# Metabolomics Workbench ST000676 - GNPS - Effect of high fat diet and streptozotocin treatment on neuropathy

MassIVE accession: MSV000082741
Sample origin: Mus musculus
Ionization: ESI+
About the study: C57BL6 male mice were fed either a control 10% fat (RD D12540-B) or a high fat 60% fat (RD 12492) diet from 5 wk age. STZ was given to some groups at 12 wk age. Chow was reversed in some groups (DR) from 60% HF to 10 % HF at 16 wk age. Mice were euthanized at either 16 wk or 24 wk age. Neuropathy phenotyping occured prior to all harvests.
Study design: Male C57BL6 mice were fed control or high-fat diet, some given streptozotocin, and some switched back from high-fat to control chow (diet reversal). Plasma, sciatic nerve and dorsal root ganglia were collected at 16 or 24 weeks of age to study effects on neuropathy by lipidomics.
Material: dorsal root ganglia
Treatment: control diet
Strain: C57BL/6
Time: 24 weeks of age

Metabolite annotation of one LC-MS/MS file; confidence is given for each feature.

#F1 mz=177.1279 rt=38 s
51.0297[0.020], 65.0427[0.014], 71.0479[0.018], 77.0408[0.165], 79.0564[0.024], 98.9761[0.047], 105.0793[0.022], 107.0494[1.000] <C7H7O+ (C5H10 lost)>, 107.0846[0.020], 135.0806[0.654] <C9H11O+ (C3H6 lost)>, 149.0237[0.045], 149.0940[0.065], 158.9976[0.033], 177.1270[0.329] <C12H17O+ (precursor)>
-> Composition C12H17O+; not identified further.
Possible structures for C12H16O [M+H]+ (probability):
1-but-3-enyl-4-ethoxybenzene, C=CCCc1ccc(OCC)cc1 (9%)
6-propan-2-yl-3,4-dihydro-2H-chromene, CC(C)c1ccc2c(c1)CCCO2 (3%)
other (88%)

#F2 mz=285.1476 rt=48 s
107.0493[0.147] <C7H7O+>, 121.0281[0.094] <C7H5O2+>, 135.0433[0.192] <C8H7O2+>, 135.0782[0.111], 149.0597[0.074] <C9H9O2+>, 163.0747[0.336] <C10H11O2+>, 165.0681[0.049], 183.0816[0.033] <C13H11O+>, 211.0756[0.020] <C14H11O2+ (C4H10O lost)>, 235.1678[0.019], 239.1087[0.038], 267.1360[0.036] <C18H19O2+ (H2O lost)>, 267.2334[0.025], 285.1474[1.000] <C18H21O3+ (precursor)>
-> Ion C18H21O3+, likely [M+H]+ of C18H20O3; structure open.
Possible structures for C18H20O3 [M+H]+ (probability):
1,2-bis(4-ethoxyphenyl)ethanone, CCOc1ccc(CC(=O)c2ccc(OCC)cc2)cc1 (15%)
2,2-bis(4-ethoxyphenyl)acetaldehyde, CCOc1ccc(C(C=O)c2ccc(OCC)cc2)cc1 (9%)
other (76%)

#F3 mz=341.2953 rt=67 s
59.0622[0.006], 147.1138[0.008], 152.0651[0.011], 184.1122[0.049] <C13H14N+>, 198.1284[0.026] <C14H16N+>, 204.1719[0.029], 212.1434[0.069] <C15H18N+>, 238.1587[0.021], 268.2061[0.193] <C19H26N+ (C4H11N lost)>, 284.2318[0.013], 301.1424[0.008], 323.2724[0.009], 324.2708[0.014] <C23H34N+ (NH3 lost)>, 341.2940[1.000] <C23H37N2+ (precursor)>
-> Ion C23H37N2+, likely [M+H]+ of C23H36N2; structure open.
Possible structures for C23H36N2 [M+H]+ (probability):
CC1(C)CC=C(c2cc(C3CC(C)(C)NC(C)(C)C3)ccc2N)CC1 (6%)
CCCCN=C1C(Nc2c(C(C)C)cccc2C(C)C)=C(C)CC1C (4%)
other (90%)

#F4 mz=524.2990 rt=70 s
155.0102[0.014], 265.2508[0.014], 339.2890[1.000] <C21H39O3+>, 352.2906[0.018], 419.2556[0.023], 419.2794[0.012], 506.2885[0.043] <C24H45NO8P+ (H2O lost)>, 515.8477[0.039], 524.2978[0.635] <C24H47NO9P+ (precursor)>
-> Composition C24H47NO9P+; not identified further. Class: Glycerophospholipids.

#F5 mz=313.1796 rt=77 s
91.0540[0.865] <C7H7+>, 107.0490[0.050] <C7H7O+>, 121.0284[0.123] <C7H5O2+>, 135.0798[0.083] <C9H11O+>, 149.0228[1.000] <C8H5O3+>, 149.0579[0.239], 163.0728[0.043], 163.1087[0.056], 191.1062[0.234] <C12H15O2+>, 205.0869[0.320] <C12H13O3+>, 239.0673[0.071], 261.2143[0.033], 295.1690[0.043] <C20H23O2+ (H2O lost)>, 313.1789[0.367] <C20H25O3+ (precursor)>
-> Composition C20H25O3+; not identified further.

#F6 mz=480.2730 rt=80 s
83.0837[0.013], 95.0848[0.011], 121.1012[0.011], 237.2256[0.013], 280.2744[0.021], 338.2714[0.037], 339.2524[1.000] <C20H35O4+>, 379.1564[0.021], 445.2836[0.012], 445.3655[0.016], 471.8245[0.064], 480.2729[0.413] <C22H43NO8P+ (precursor)>
-> Composition C22H43NO8P+; not identified further. Class: Glycerophospholipids.

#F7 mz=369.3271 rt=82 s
59.0620[0.007], 168.0915[0.008], 171.1160[0.119] <C13H15+>, 183.1139[0.029], 226.1620[0.008], 239.1799[0.011], 247.1348[0.010], 254.1995[0.012], 255.2111[0.109] <C19H27+>, 284.2371[0.355] <C20H30N+ (C5H11N lost)>, 301.1443[0.011], 312.2702[0.266] <C22H34N+ (C3H7N lost)>, 327.0823[0.015], 369.3271[1.000] <C25H41N2+ (precursor)>
-> Ion C25H41N2+, likely [M+H]+ of C25H40N2; structure open.

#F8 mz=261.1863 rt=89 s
98.9755[0.175], 107.0545[0.051], 121.0280[0.203] <C7H5O2+>, 121.1065[0.054], 135.0792[0.107] <C9H11O+>, 140.0005[0.058], 141.0052[0.057], 149.0596[0.457] <C9H9O2+>, 158.9953[0.075], 175.1150[0.097], 191.1070[0.088] <C12H15O2+ (C5H10 lost)>, 201.1286[0.058] <C14H17O+ (C3H8O lost)>, 243.1772[0.064], 261.1852[1.000] <C17H25O2+ (precursor)>
-> Composition C17H25O2+; not identified further.

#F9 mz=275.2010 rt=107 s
121.0270[0.545] <C7H5O2+>, 121.0707[0.043], 135.0792[0.030], 149.0599[0.888] <C9H9O2+>, 154.9741[0.061], 173.0951[0.034], 175.1121[0.035], 215.1548[0.038], 216.1300[0.077], 217.1624[0.039], 240.1679[0.030], 256.9651[0.079], 257.2555[0.121], 275.1990[1.000] <C18H27O2+ (precursor)>
-> Composition C18H27O2+; not identified further.

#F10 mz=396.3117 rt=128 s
119.0875[0.094], 133.0998[0.092] <C10H13+>, 147.1136[0.081], 171.1164[0.089] <C13H15+>, 185.1313[0.089] <C14H17+>, 189.1628[0.082] <C14H21+>, 203.1776[0.180] <C15H23+>, 245.2260[0.113] <C18H29+>, 269.2273[0.349] <C20H29+>, 287.2372[0.635] <C20H31O+>, 305.2508[0.098], 361.2749[0.187] <C23H37O3+ (H2O + NH3 lost)>, 379.2852[1.000] <C23H39O4+ (NH3 lost)>, 396.3129[0.458] <C23H42NO4+ (precursor)>
-> Composition C23H42NO4+; not identified further. Class: Glycerolipids.

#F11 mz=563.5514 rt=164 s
114.0876[0.018], 135.1149[0.036], 142.1227[0.018], 149.1344[0.017], 247.2412[0.059] <C18H31+>, 265.2530[0.133] <C18H33O+>, 282.2787[1.000] <C18H36NO+>, 282.3122[0.100], 285.1648[0.088], 285.3302[0.033], 392.2588[0.028], 545.3362[0.023], 546.3076[0.023], 563.5490[0.444] <C36H71N2O2+ (precursor)>
-> Composition C36H71N2O2+; not identified further. Class: Fatty Acyls.

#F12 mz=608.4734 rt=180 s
133.0847[0.019], 149.0250[0.016], 256.2997[0.083] <C17H38N+>, 291.2658[0.013], 296.3351[0.019], 301.1449[0.035], 309.2790[0.670] <C20H37O2+>, 313.1462[0.043], 330.2627[0.019], 353.2933[0.012], 441.3605[0.020], 591.3662[0.014], 591.4402[0.240], 608.4734[1.000] <C32H66NO9+ (precursor)>
-> Ion C32H66NO9+, likely [M+NH4]+ of C32H62O9; structure open. Class: Fatty Acyls.
Possible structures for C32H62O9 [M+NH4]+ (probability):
CCCCCCCCC=CCCCCCCCC(=O)OCCOCCOCCOCCOCCOCCOCCO (in silico) (16%)
other (84%)

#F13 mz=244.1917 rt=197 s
81.0698[0.061] <C6H9+>, 83.0898[0.102], 97.1024[0.126] <C7H13+>, 101.0073[0.067], 107.0855[0.075] <C8H11+>, 143.0522[0.075], 163.1479[0.372] <C12H19+ (CH7NO3 lost)>, 181.1597[0.391] <C12H21O+ (CH5NO2 lost)>, 198.1819[0.065], 208.1698[0.153] <C13H22NO+ (2 H2O lost)>, 209.1524[0.075] <C13H21O2+ (H2O + NH3 lost)>, 226.1800[0.293] <C13H24NO2+ (H2O lost)>, 227.1650[0.673] <C13H23O3+ (NH3 lost)>, 244.1904[1.000] <C13H26NO3+ (precursor)>
-> Composition C13H26NO3+; not identified further.
Possible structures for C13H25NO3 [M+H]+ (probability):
13-amino-13-oxotridecanoic acid, NC(=O)CCCCCCCCCCCC(=O)O (in silico) (11%)
other (89%)

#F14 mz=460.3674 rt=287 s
95.0839[0.033], 99.0402[0.027], 123.1173[0.022], 159.0669[0.259], 302.1373[0.064], 313.2816[0.024], 347.1853[0.037], 372.3238[0.174], 383.3169[0.595] <C23H43O4+ (C2H7NO2 lost)>, 425.3265[0.083] <C25H45O5+ (H2O + NH3 lost)>, 425.3789[0.055], 443.3435[0.056], 443.3887[0.113], 460.3639[1.000] <C25H50NO6+ (precursor)>
-> Composition C25H50NO6+; not identified further. Class: Glycerolipids.

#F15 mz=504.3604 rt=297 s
263.0815[0.050] <C14H16O3P+>, 319.1463[0.126] <C18H24O3P+>, 375.2080[0.440] <C22H32O3P+>, 431.2720[0.360] <C26H40O3P+ (C4H11N lost)>, 487.3339[1.000] <C30H48O3P+ (NH3 lost)>, 504.3625[0.089] <C30H51NO3P+ (precursor)>
-> Composition C30H51NO3P+; not identified further. This ion alone may not settle the call.

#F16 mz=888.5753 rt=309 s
385.2751[0.546] <C25H37O3+>, 387.2858[0.024], 389.3091[1.000], 533.3492[0.021], 611.5010[0.168], 699.5407[0.049], 830.6275[0.027], 835.5316[0.036], 852.4034[0.018], 853.5340[0.166] <C50H78O9P+ (H2O + NH3 lost)>, 853.6174[0.027], 871.5179[0.027], 871.5561[0.340], 888.5809[0.327] <C50H83NO10P+ (precursor)>
-> Composition C50H83NO10P+; not identified further. Class: Glycerophospholipids.

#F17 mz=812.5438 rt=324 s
184.0724[0.009], 312.3591[0.029], 339.2893[0.022], 340.2931[0.032], 341.2953[0.015], 623.5035[0.186], 625.5256[0.102], 626.5237[0.160] <C37H73NO4P+>, 627.4625[0.009], 627.5237[0.786], 671.5649[0.008], 754.5262[0.010], 795.5071[0.018], 812.5354[1.000] <C44H79NO10P+ (precursor)>
-> Ion C44H79NO10P+, likely [M+H]+ of C44H78NO10P; structure open.

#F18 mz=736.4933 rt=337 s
184.0735[0.107] <C5H15NO4P+>, 185.0743[0.033], 312.3558[0.032], 354.2697[0.014], 354.3683[0.048], 382.4016[0.038], 396.4404[0.034], 547.4637[0.023], 551.5085[0.017], 553.4941[0.011], 595.4745[1.000] <C39H63O4+>, 595.5236[0.083], 734.2208[0.013]
-> Composition C41H71NO8P+; not identified further. Class: Glycerophospholipids.

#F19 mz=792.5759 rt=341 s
184.0718[0.110] <C5H15NO4P+>, 298.3519[0.063], 337.2708[0.051] <C21H37O3+>, 339.2905[1.000] <C21H39O3+>, 341.3090[0.074], 602.5154[0.059], 603.5248[0.156], 607.5555[0.060], 649.5212[0.136], 649.5616[0.041], 712.6316[0.042], 734.5753[0.102], 757.5220[0.101], 775.5535[0.387] <C42H80O10P+ (NH3 lost)>
-> Ion C42H83NO10P+, likely [M+NH4]+ of C42H79O10P; structure open.

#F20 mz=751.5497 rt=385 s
184.0730[0.073], 185.0742[0.015], 253.2503[0.017], 327.2936[0.035], 579.5325[1.000] <C37H71O4+>, 609.5265[0.016], 610.5274[0.055], 693.5401[0.010], 693.5711[0.058], 746.5562[0.012], 751.5518[0.224] <C40H80O10P+ (precursor)>
-> Composition C40H80O10P+; not identified further. Class: Glycerophospholipids.

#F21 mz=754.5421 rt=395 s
264.2737[0.016], 327.2844[0.049], 327.3002[0.015], 478.3345[0.048], 479.3199[0.023], 479.3408[0.015], 546.5282[0.016], 551.4980[0.020], 570.5126[0.031], 571.5287[0.133] <C35H71O5+>, 581.5379[0.032], 581.5605[0.017], 613.5190[1.000] <C40H69O4+>, 695.5165[0.266]
-> [M+H]+ of PE 37:4, C42H76NO8P (rule-based lipid annotation).

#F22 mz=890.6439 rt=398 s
282.2782[0.031], 630.6179[0.544] <C42H80NO2+>, 648.6287[1.000] <C42H82NO3+>, 687.6300[0.138], 705.5794[0.534], 760.5872[0.039], 761.5684[0.027], 761.5920[0.055], 792.6794[0.038], 808.6738[0.048], 809.6237[0.033], 810.6825[0.754] <C48H92NO8+ (SO3 lost)>, 872.6276[0.038], 890.6410[0.609] <C48H92NO11S+ (precursor)>
-> Lipid SHexCer 42:2;O2 (C48H91NO11S, [M+H]+); chains and positions are not fixed.

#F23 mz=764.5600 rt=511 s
102.1289[1.000] <C6H16N+>, 184.0722[0.534] <C5H15NO4P+>, 185.0740[0.212], 282.2704[0.295], 385.2706[0.261], 495.2657[0.207], 507.1096[0.153], 551.3091[0.212] <C30H48O7P+>, 579.5283[0.577], 607.4073[0.284] <C35H60O6P+>, 623.5132[0.551] <C38H72O4P+>, 663.4572[0.462], 663.6165[0.291], 706.5678[0.160]
-> [M+H]+ of PC O-36:6, C44H78NO7P (rule-based lipid annotation).

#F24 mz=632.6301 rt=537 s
236.2383[0.005], 252.2710[0.028], 264.2682[0.356] <C18H34N+>, 282.2752[0.059], 292.2997[0.007], 354.4094[0.449] <C24H52N+>, 368.3860[0.008], 602.6283[0.013], 614.6223[0.083] <C42H80NO+ (H2O lost)>, 632.6321[1.000] <C42H82NO2+ (precursor)>
-> Ion C42H82NO2+, likely [M+H-H2O]+ of C42H83NO3; structure open. Class: Sphingolipids.

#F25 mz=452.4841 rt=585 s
261.9655[0.017], 280.3016[0.066] <C19H38N+>, 284.3305[0.043] <C19H42N+>, 298.3102[1.000] <C19H40NO+>, 300.3258[0.129] <C19H42NO+>, 328.3561[0.299] <C21H46NO+>, 392.0989[0.025], 392.1660[0.038], 435.3577[0.031]
-> Composition C30H62NO+; not identified further.

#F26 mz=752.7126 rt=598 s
339.2915[0.305], 361.2751[0.023], 367.3377[0.016], 389.3105[0.013], 453.4306[0.423] <C29H57O3+>, 508.5686[0.011], 508.5865[0.042], 611.5437[0.021], 709.4926[0.011], 709.5319[0.030], 717.6719[1.000] <C47H89O4+ (H2O + NH3 lost)>, 735.6511[0.011], 735.6947[0.052], 752.7158[0.583] <C47H94NO5+ (precursor)>
-> Composition C47H94NO5+; not identified further. Class: Glycerolipids.

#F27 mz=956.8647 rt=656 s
565.6399[0.023], 599.5051[0.033] <C39H67O4+>, 601.5195[0.042] <C39H69O4+>, 605.5474[0.026] <C39H73O4+>, 607.5655[0.032] <C39H75O4+>, 627.5388[0.025] <C41H71O4+>, 629.5555[0.048], 633.5777[0.027] <C41H77O4+>, 655.5657[0.071] <C43H75O4+>, 657.5853[0.092] <C43H77O4+>, 659.6006[0.084] <C43H79O4+>, 871.7772[0.422] <C56H103O6+ (C5H11N lost)>, 939.8484[0.077], 956.8665[1.000] <C61H114NO6+ (precursor)>
-> Ion C61H114NO6+, likely [M+NH4]+ of C61H110O6; structure open. Class: Glycerolipids.

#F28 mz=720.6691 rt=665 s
184.0754[0.053] <C12H10NO+>, 300.3176[0.020], 367.3337[0.023], 369.3531[0.721] <C27H45+>, 579.5343[0.248], 592.6686[0.043], 592.6895[0.084], 605.5525[1.000], 661.5782[0.068], 661.6044[0.023], 662.5873[0.030], 667.7322[0.031], 703.7424[0.047], 720.6679[0.185] <C49H86NO2+ (precursor)>
-> Composition C49H86NO2+; not identified further. Class: Steroids and steroid derivatives.

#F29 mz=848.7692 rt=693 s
549.4871[0.198] <C35H65O4+>, 551.5035[0.021] <C35H67O4+>, 575.4988[0.250] <C37H67O4+>, 576.5127[0.029], 577.5226[0.172] <C37H69O4+>, 603.5349[0.035] <C39H71O4+>, 661.6044[0.024], 662.6142[0.019], 663.6146[0.115], 760.5818[0.019], 790.6088[0.018], 831.8321[0.033], 831.8705[0.031], 848.7753[1.000] <C53H102NO6+ (precursor)>
-> Composition C53H102NO6+; not identified further. Class: Glycerolipids.
